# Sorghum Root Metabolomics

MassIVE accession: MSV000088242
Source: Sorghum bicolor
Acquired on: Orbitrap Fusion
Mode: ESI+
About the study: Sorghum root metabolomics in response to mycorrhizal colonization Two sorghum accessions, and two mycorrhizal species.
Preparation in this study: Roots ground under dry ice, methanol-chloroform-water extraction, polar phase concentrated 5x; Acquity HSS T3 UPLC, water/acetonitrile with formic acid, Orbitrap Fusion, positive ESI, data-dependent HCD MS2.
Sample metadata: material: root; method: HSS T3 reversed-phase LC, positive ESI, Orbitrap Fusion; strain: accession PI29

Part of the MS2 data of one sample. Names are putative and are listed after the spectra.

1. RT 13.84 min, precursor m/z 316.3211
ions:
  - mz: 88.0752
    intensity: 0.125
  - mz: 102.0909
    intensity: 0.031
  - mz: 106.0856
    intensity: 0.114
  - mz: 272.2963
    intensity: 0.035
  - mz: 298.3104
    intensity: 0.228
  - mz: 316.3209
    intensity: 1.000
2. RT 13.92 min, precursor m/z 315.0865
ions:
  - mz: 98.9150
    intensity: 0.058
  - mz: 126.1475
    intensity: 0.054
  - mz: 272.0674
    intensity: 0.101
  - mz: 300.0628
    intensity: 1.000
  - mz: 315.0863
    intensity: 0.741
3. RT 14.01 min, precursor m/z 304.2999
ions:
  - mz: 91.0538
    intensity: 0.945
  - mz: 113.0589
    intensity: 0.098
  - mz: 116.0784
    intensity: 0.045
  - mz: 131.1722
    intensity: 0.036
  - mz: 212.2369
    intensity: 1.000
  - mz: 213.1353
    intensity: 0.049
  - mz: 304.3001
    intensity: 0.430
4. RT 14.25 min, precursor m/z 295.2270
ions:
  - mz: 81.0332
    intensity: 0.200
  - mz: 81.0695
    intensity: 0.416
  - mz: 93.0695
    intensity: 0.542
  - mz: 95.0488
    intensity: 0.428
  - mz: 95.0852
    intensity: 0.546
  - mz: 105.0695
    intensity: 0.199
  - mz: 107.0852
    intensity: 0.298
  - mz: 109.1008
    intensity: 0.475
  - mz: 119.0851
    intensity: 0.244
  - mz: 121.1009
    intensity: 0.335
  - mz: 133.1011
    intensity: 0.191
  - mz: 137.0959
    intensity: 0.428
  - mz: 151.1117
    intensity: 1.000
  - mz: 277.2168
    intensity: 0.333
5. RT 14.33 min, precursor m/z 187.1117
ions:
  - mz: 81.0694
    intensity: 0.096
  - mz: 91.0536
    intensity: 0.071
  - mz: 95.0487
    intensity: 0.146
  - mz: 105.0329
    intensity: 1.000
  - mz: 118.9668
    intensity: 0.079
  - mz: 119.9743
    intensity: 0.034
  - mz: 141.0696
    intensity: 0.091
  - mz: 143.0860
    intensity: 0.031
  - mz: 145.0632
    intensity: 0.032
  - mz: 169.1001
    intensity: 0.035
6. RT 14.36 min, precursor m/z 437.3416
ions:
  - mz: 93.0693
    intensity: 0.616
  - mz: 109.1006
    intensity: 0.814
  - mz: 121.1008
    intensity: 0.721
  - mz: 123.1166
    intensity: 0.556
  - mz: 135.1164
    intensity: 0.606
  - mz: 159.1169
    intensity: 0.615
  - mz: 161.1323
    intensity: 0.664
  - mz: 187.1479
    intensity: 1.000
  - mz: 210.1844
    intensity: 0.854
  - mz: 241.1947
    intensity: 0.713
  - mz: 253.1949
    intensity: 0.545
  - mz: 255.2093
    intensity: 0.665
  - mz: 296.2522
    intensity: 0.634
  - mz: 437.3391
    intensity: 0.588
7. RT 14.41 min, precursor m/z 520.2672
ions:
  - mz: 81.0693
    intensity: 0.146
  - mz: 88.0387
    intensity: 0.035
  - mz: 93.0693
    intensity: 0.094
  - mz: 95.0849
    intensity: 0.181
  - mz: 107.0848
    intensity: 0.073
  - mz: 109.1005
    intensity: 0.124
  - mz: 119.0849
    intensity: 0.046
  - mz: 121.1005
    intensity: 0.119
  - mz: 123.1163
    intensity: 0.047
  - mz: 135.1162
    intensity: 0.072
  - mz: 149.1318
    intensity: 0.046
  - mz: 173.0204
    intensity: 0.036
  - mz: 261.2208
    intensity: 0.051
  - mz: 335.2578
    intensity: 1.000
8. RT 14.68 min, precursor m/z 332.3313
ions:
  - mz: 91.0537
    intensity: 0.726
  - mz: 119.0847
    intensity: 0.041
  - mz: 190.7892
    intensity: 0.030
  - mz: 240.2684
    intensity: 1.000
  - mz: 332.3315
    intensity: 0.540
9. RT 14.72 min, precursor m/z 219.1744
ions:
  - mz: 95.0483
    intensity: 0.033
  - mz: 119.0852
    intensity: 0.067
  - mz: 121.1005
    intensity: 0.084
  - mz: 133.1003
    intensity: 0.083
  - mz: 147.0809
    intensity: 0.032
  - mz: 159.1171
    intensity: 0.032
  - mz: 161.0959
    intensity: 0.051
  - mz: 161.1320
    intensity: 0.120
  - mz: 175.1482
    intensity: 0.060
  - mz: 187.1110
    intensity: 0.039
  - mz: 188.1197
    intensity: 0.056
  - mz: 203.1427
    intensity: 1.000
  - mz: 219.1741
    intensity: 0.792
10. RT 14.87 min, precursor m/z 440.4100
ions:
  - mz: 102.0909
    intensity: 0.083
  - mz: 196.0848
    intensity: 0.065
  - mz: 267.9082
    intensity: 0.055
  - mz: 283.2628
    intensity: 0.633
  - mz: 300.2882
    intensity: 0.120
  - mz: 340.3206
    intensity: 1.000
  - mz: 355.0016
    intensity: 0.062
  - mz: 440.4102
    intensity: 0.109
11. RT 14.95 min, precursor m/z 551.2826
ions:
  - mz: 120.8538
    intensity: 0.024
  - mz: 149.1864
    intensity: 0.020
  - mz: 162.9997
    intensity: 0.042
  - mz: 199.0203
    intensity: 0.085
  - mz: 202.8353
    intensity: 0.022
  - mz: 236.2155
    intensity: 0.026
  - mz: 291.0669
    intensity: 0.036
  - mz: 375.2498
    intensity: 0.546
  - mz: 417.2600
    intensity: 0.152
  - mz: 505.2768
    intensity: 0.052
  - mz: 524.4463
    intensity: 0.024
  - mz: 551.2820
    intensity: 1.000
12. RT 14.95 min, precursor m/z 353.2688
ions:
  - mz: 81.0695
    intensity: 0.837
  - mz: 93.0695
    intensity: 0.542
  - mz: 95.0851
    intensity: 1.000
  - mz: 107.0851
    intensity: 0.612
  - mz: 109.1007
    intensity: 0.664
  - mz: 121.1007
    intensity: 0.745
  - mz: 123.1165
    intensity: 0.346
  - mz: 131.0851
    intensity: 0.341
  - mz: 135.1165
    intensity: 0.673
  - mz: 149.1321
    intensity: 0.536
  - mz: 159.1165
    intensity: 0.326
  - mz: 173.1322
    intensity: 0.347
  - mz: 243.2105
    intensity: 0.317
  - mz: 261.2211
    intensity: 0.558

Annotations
1 (316.3211): The ion is C19H42NO2+.
Peak assignments: 298.3104 C19H40NO+; 316.3209 C19H42NO2+ precursor
2 (315.0865): C17H15O6+; most likely C17H14O6 as [M+H]+. No structure assigned. Likely class: Flavonoids.
Possible structures for C17H14O6 [M+H]+ (probability): Velutin, COc1cc(O)c2c(=O)cc(-c3ccc(O)c(OC)c3)oc2c1 0.30; Ermanin, COc1ccc(-c2oc3cc(O)cc(O)c3c(=O)c2OC)cc1 0.04; Pectolinarigenin, COc1ccc(-c2cc(=O)c3c(O)c(OC)c(O)cc3o2)cc1 0.03; something else 0.63
Peak assignments: 272.0674 C15H12O5+•; 300.0628 C16H12O6+•; 315.0863 C17H15O6+ precursor
3 (304.2999): Benzododecinium, CCCCCCCCCCCC[N+](C)(C)Cc1ccccc1 or a close isomer (C21H38N, [M]+). Likely class: Benzene and substituted derivatives.
Possible structures for C21H38N [M]+ (probability): Benzododecinium, CCCCCCCCCCCC[N+](C)(C)Cc1ccccc1 0.92; something else 0.08
Peak assignments: 91.0538 C7H7+; 212.2369 C14H30N+; 304.3001 C21H38N+ precursor
4 (295.2270): The ion is C18H31O3+.
Peak assignments: 81.0332 C5H5O+; 81.0695 C6H9+; 93.0695 C7H9+; 95.0488 C6H7O+; 95.0852 C7H11+; 105.0695 C8H9+; 107.0852 C8H11+; 109.1008 C8H13+; 119.0851 C9H11+; 121.1009 C9H13+; 133.1011 C10H13+; 137.0959 C9H13O+; 151.1117 C10H15O+
5 (187.1117): The ion is C13H15O+.
Peak assignments: 81.0694 C6H9+; 91.0536 C7H7+; 95.0487 C6H7O+; 105.0329 C7H5O+; 141.0696 C11H9+
6 (437.3416): The ion is C30H45O2+.
Peak assignments: 93.0693 C7H9+; 109.1006 C8H13+; 121.1008 C9H13+; 123.1166 C9H15+; 135.1164 C10H15+; 159.1169 C12H15+; 161.1323 C12H17+; 187.1479 C14H19+; 241.1947 C18H25+; 253.1949 C19H25+; 255.2093 C19H27+; 437.3391 C30H45O2+ precursor
7 (520.2672): The ion is C24H43NO9P+. Likely class: Glycerophospholipids.
Peak assignments: 81.0693 C6H9+; 93.0693 C7H9+; 95.0849 C7H11+; 107.0848 C8H11+; 109.1005 C8H13+; 119.0849 C9H11+; 121.1005 C9H13+; 123.1163 C9H15+; 135.1162 C10H15+; 149.1318 C11H17+; 261.2208 C18H29O+; 335.2578 C21H35O3+
8 (332.3313): The ion is C23H42N+.
Peak assignments: 91.0537 C7H7+; 119.0847 C9H11+; 240.2684 C16H34N+; 332.3315 C23H42N+ precursor
9 (219.1744): The ion is C15H23O+. Likely class: Benzene and substituted derivatives.
Peak assignments: 119.0852 C9H11+; 121.1005 C9H13+; 133.1003 C10H13+; 161.0959 C11H13O+; 161.1320 C12H17+; 175.1482 C13H19+; 203.1427 C14H19O+; 219.1741 C15H23O+ precursor
10 (440.4100): C27H54NO3+; most likely C27H53NO3 as [M+H]+. No structure assigned.
Possible structures for C27H53NO3 [M+H]+ (probability): CCCCCCCCCCCCCCCC(=O)OCCN1C(C)(C)CC(O)CC1(C)C (in silico) 0.20; something else 0.80
Peak assignments: 102.0909 C5H12NO+; 283.2628 C18H35O2+; 300.2882 C18H38NO2+; 340.3206 C21H42NO2+; 440.4102 C27H54NO3+ precursor
11 (551.2826): C27H44NaO10+; most likely C27H44O10 as [M+Na]+. No structure assigned.
Peak assignments: 162.9997 C6H4NaO4+; 199.0203 C6H8NaO6+; 291.0669 C9H16NaO9+; 375.2498 C21H36NaO4+; 417.2600 C23H38NaO5+; 505.2768 C26H42NaO8+; 551.2820 C27H44NaO10+ precursor
12 (353.2688): The ion is C21H37O4+. Likely class: Fatty Acyls. Possibly formed in the source.
Peak assignments: 81.0695 C6H9+; 93.0695 C7H9+; 95.0851 C7H11+; 107.0851 C8H11+; 109.1007 C8H13+; 121.1007 C9H13+; 123.1165 C9H15+; 131.0851 C10H11+; 135.1165 C10H15+; 149.1321 C11H17+; 159.1165 C12H15+; 173.1322 C13H17+; 243.2105 C18H27+; 261.2211 C18H29O+
